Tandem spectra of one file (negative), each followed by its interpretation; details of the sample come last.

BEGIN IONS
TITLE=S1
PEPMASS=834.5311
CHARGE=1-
834.5308 886 precursor
773.5955 45
750.5101 47 C42H73NO8P- loss of C4H4O2
749.5207 81
748.4997 212
747.4968 425 C43H72O8P- loss of C3H5NO2
480.3156 31
438.2762 76
437.2714 96 C28H37O4-
420.2590 56
419.2579 284 C21H40O6P-
391.2277 33
329.2492 50 C22H33O2-
327.2327 106 C22H31O2-
326.1367 41 C12H25NO7P-
303.2337 111 C20H31O2-
284.2682 219
283.2650 999 C18H35O2-
283.2430 61 C21H31-
282.2516 41
281.2516 92
279.2332 99 C18H31O2-
255.2438 41
255.2331 81 C16H31O2-
241.0122 51 C6H10O8P-
152.9954 179 C3H6O5P-
78.9586 46 O3P-
END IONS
Lipid: PS 18:0_22:6 (C46H78NO10P, [M-H]-). Elutes at 9.6 min. Energy setting: 15.

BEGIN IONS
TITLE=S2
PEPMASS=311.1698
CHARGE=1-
311.1698 999 precursor
185.0082 36
184.0159 86
183.0127 998 C8H7O3S-
119.0502 94 C8H7O-
END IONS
Likely formula C17H28O3S ([M-H]-, ion C17H27O3S-). Likely class: Benzene and substituted derivatives. Estimated probability 0.99. Elutes at 9.6 min. Energy setting: 15.
Structure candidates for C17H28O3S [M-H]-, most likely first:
4-undecan-3-ylbenzenesulfonic acid, CCCCCCCCC(CC)c1ccc(S(=O)(=O)O)cc1 13%
4-undecan-6-ylbenzenesulfonic acid, CCCCCC(CCCCC)c1ccc(S(=O)(=O)O)cc1 11%
C11-LAS, CCCCCCC(CCCC)c1ccc(S(=O)(=O)O)cc1 7%
4-undecan-2-ylbenzenesulfonic acid, CCCCCCCCCC(C)c1ccc(S(=O)(=O)O)cc1 7%
not listed 62%

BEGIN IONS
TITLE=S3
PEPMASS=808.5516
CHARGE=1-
808.5518 999 precursor
724.5045 20
723.5007 66
522.3206 76 C25H49NO8P-
452.2798 30
419.2571 32
311.1667 19
305.2396 30
304.2368 125
303.2333 642 C20H31O2-
284.2694 72
283.2646 510 C18H35O2-
281.2500 27
279.2347 52
259.2438 55 C19H31-
255.2330 63 C16H31O2-
238.0501 22
182.0219 33 C4H9NO5P-
152.9962 48
END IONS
Level 3: related to PE 38:4, with +C2H2O (+42.0106 Da). So [M-H]- of C45H80NO9P. Treat the relationship as a lead only. Elutes at 9.7 min. Energy setting: 15.

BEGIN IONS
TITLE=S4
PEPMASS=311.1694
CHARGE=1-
311.1694 988 precursor
185.0083 39
184.0157 85
183.0124 999 C8H7O3S-
119.0502 83 C8H7O-
END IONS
Likely formula C17H28O3S ([M-H]-, ion C17H27O3S-). Likely class: Benzene and substituted derivatives. Estimated probability 0.99. Elutes at 9.9 min. Energy setting: 15.
Structure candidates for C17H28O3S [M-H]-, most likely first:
4-undecan-3-ylbenzenesulfonic acid, CCCCCCCCC(CC)c1ccc(S(=O)(=O)O)cc1 13%
4-undecan-6-ylbenzenesulfonic acid, CCCCCC(CCCCC)c1ccc(S(=O)(=O)O)cc1 11%
C11-LAS, CCCCCCC(CCCC)c1ccc(S(=O)(=O)O)cc1 7%
4-undecan-2-ylbenzenesulfonic acid, CCCCCCCCCC(C)c1ccc(S(=O)(=O)O)cc1 7%
not listed 62%

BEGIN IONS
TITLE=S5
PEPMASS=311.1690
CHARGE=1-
311.1692 999 precursor
185.0081 38
184.0161 106
183.0122 873 C8H7O3S-
170.0042 28
119.0503 89 C8H7O-
END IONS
Likely formula C17H28O3S ([M-H]-, ion C17H27O3S-). Likely class: Benzene and substituted derivatives. Estimated probability 0.99. Elutes at 10.0 min. Energy setting: 15.
Structure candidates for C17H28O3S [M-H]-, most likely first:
4-undecan-3-ylbenzenesulfonic acid, CCCCCCCCC(CC)c1ccc(S(=O)(=O)O)cc1 13%
4-undecan-6-ylbenzenesulfonic acid, CCCCCC(CCCCC)c1ccc(S(=O)(=O)O)cc1 11%
C11-LAS, CCCCCCC(CCCC)c1ccc(S(=O)(=O)O)cc1 7%
4-undecan-2-ylbenzenesulfonic acid, CCCCCCCCCC(C)c1ccc(S(=O)(=O)O)cc1 7%
not listed 62%

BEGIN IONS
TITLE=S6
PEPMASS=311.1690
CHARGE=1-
311.1686 999 precursor
185.0083 45
184.0169 182
183.0121 888 C8H7O3S-
119.0502 109 C8H7O-
END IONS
Likely formula C17H28O3S ([M-H]-, ion C17H27O3S-). Estimated probability 0.99. Elutes at 10.2 min. Energy setting: 15.
Structure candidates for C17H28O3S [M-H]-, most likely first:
4-undecan-3-ylbenzenesulfonic acid, CCCCCCCCC(CC)c1ccc(S(=O)(=O)O)cc1 13%
4-undecan-6-ylbenzenesulfonic acid, CCCCCC(CCCCC)c1ccc(S(=O)(=O)O)cc1 11%
C11-LAS, CCCCCCC(CCCC)c1ccc(S(=O)(=O)O)cc1 7%
4-undecan-2-ylbenzenesulfonic acid, CCCCCCCCCC(C)c1ccc(S(=O)(=O)O)cc1 7%
not listed 62%

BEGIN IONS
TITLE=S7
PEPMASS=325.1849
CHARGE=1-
325.1853 999 precursor
291.1616 17
281.1247 25
225.0607 15
213.0820 20
211.0432 36 C10H11O3S-
197.0277 207 C9H9O3S-
185.0054 20
184.0170 71
183.0122 434 C8H7O3S-
170.0039 33
155.9890 17
133.0657 22 C9H9O-
119.0501 47 C8H7O-
79.9561 16
END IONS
Composition C18H29O3S-; not identified further. Likely class: Benzene and substituted derivatives. Estimated probability 1.00. Elutes at 10.2 min. Energy setting: 15.

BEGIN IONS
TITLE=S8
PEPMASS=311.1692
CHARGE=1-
311.1690 999 precursor
197.0275 28
185.0083 38
184.0183 211
183.0123 812 C8H7O3S-
119.0504 84 C8H7O-
END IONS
Likely formula C17H28O3S ([M-H]-, ion C17H27O3S-). Likely class: Benzene and substituted derivatives. Estimated probability 1.00. Elutes at 10.3 min. Energy setting: 15.
Structure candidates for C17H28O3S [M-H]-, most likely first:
4-undecan-3-ylbenzenesulfonic acid, CCCCCCCCC(CC)c1ccc(S(=O)(=O)O)cc1 5%
4-undecan-6-ylbenzenesulfonic acid, CCCCCC(CCCCC)c1ccc(S(=O)(=O)O)cc1 5%
C11-LAS, CCCCCCC(CCCC)c1ccc(S(=O)(=O)O)cc1 4%
4-undecan-4-ylbenzenesulfonic acid, CCCCCCCC(CCC)c1ccc(S(=O)(=O)O)cc1 (in silico) 3%
not listed 83%

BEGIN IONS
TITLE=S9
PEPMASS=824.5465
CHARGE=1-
824.5505 255 precursor
766.5343 140
766.5181 34
765.5293 451
764.5250 775 C43H75NO8P- loss of C2H4O2
763.5242 42
502.2900 39
292.3493 35
280.2487 34
280.2378 178
279.2333 999 C18H31O2-
277.2195 168
216.8061 31
168.0432 31
END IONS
Likely formula C44H78NO8P ([M+HCOO]-, ion C45H79NO10P-). Likely class: Glycerophospholipids. Estimated probability 0.97. Elutes at 10.5 min. Energy setting: 15.

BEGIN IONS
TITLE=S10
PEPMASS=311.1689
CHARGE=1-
311.1692 999 precursor
197.0286 29
185.0092 30
184.0185 242
183.0122 758 C8H7O3S-
119.0498 65 C8H7O-
END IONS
Likely formula C17H28O3S ([M-H]-, ion C17H27O3S-). Estimated probability 0.99. Elutes at 10.6 min. Energy setting: 15.
Structure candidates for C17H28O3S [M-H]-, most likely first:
4-undecan-3-ylbenzenesulfonic acid, CCCCCCCCC(CC)c1ccc(S(=O)(=O)O)cc1 13%
4-undecan-6-ylbenzenesulfonic acid, CCCCCC(CCCCC)c1ccc(S(=O)(=O)O)cc1 11%
C11-LAS, CCCCCCC(CCCC)c1ccc(S(=O)(=O)O)cc1 7%
4-undecan-2-ylbenzenesulfonic acid, CCCCCCCCCC(C)c1ccc(S(=O)(=O)O)cc1 7%
not listed 62%

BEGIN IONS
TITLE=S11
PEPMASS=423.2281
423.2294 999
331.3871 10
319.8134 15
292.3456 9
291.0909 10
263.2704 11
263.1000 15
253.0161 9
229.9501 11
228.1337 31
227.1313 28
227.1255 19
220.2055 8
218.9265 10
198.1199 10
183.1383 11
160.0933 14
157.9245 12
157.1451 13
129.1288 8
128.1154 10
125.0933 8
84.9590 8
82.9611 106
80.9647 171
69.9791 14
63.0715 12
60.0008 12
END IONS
Unassigned. Elutes at 11.0 min. Energy setting: 15.

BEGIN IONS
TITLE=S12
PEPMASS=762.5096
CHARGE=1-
762.5108 999 precursor
682.5489 29
652.9820 28
479.2856 23
478.2943 54 C23H45NO7P-
476.2913 31
476.2769 23
458.2679 33 C23H41NO6P-
303.2355 525
302.2187 130
301.7766 26
301.2181 558 C20H29O2-
288.7979 26
283.2648 105 C18H35O2-
283.2488 48
282.2550 69
282.2448 23 C17H32NO2-
281.2490 482 C18H33O2-
279.2341 280 C18H31O2-
259.2452 31
257.2266 178
253.2194 31
222.7896 23
205.2036 29
199.8990 41
196.0356 26
195.1378 30
78.9587 52 O3P-
END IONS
Lipid PE 38:6 (C43H74NO8P, [M-H]-); chains and positions are not fixed. Estimated probability 0.94. Elutes at 11.0 min. Energy setting: 15.

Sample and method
Mass spectrometer: Waters SYNAPT G2-S
